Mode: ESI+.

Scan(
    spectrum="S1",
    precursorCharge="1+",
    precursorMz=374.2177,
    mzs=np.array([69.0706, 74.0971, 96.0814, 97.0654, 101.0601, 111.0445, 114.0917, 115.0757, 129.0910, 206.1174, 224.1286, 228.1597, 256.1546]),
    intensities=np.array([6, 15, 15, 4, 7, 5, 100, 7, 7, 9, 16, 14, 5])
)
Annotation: Likely formula C18H31NO7 ([M+H]+, ion C18H32NO7+). Retention 5.8 min.
Assigned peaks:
  69.0706 C5H9+
  74.0971 C4H12N+
  96.0814 C6H10N+
  97.0654 C6H9O+
  101.0601 C5H9O2+
  111.0445 C6H7O2+
  114.0917 C6H12NO+
  115.0757 C6H11O2+
  129.0910 C7H13O2+
  224.1286 C12H18NO3+
  228.1597 C12H22NO3+
  256.1546 C13H22NO4+

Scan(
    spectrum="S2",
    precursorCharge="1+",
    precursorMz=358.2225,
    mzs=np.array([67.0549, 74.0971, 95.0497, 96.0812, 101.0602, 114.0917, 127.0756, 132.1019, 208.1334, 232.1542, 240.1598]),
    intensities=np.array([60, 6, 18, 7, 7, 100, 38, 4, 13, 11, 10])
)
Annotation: Composition C18H32NO6+; not identified further. Retention 5.8 min.
Assigned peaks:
  67.0549 C5H7+
  74.0971 C4H12N+
  95.0497 C6H7O+
  96.0812 C6H10N+
  101.0602 C5H9O2+
  114.0917 C6H12NO+
  127.0756 C7H11O2+
  132.1019 C6H14NO2+
  208.1334 C12H18NO2+
  232.1542 C11H22NO4+
  240.1598 C13H22NO3+

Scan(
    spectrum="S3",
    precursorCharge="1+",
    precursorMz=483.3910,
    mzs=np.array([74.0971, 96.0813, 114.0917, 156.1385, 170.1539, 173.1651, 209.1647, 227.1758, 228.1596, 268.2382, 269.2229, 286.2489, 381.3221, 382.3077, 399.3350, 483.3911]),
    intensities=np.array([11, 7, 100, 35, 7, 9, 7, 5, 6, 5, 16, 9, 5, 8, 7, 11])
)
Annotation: Likely formula C26H50N4O4 ([M+H]+, ion C26H51N4O4+). Retention 5.8 min.
Assigned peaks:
  74.0971 C4H12N+
  96.0813 C6H10N+
  114.0917 C6H12NO+
  156.1385 C9H18NO+
  170.1539 C10H20NO+
  173.1651 C9H21N2O+
  209.1647 C12H21N2O+
  227.1758 C12H23N2O2+
  228.1596 C12H22NO3+
  269.2229 C15H29N2O2+
  382.3077 C21H40N3O3+
  399.3350 C21H43N4O3+ (loss of C5H8O)
  483.3911 precursor

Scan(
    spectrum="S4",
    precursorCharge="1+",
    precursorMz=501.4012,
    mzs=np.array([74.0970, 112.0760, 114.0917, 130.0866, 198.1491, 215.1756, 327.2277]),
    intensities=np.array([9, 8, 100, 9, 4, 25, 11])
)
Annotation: Composition C26H53N4O5+; not identified further. Another ion of the same compound would help confirm this. Retention 5.8 min.
Assigned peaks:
  74.0970 C4H12N+
  112.0760 C6H10NO+
  114.0917 C6H12NO+
  130.0866 C6H12NO2+
  198.1491 C11H20NO2+
  215.1756 C11H23N2O2+

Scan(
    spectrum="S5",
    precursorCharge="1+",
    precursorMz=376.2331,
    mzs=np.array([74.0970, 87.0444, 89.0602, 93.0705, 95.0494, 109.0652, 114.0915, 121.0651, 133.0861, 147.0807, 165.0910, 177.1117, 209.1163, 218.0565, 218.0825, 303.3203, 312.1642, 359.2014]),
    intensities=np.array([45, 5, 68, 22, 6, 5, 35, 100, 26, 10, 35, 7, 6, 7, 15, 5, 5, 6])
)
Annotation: Composition C18H34NO7+; not identified further. Retention 5.9 min.
Assigned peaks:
  87.0444 C4H7O2+
  89.0602 C4H9O2+
  93.0705 C7H9+
  95.0494 C6H7O+
  109.0652 C7H9O+
  121.0651 C8H9O+
  133.0861 C6H13O3+
  147.0807 C10H11O+
  165.0910 C10H13O2+

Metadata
Source given for the study: environmental samples
Acquired on: Q Exactive HF
Preparation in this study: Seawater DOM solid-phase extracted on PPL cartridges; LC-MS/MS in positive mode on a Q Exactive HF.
Run details: extract: PPL solid-phase extraction; material: seawater dissolved organic matter; method: LC-MS/MS positive mode, Q Exactive HF; setting: incubation experiment E1
Title: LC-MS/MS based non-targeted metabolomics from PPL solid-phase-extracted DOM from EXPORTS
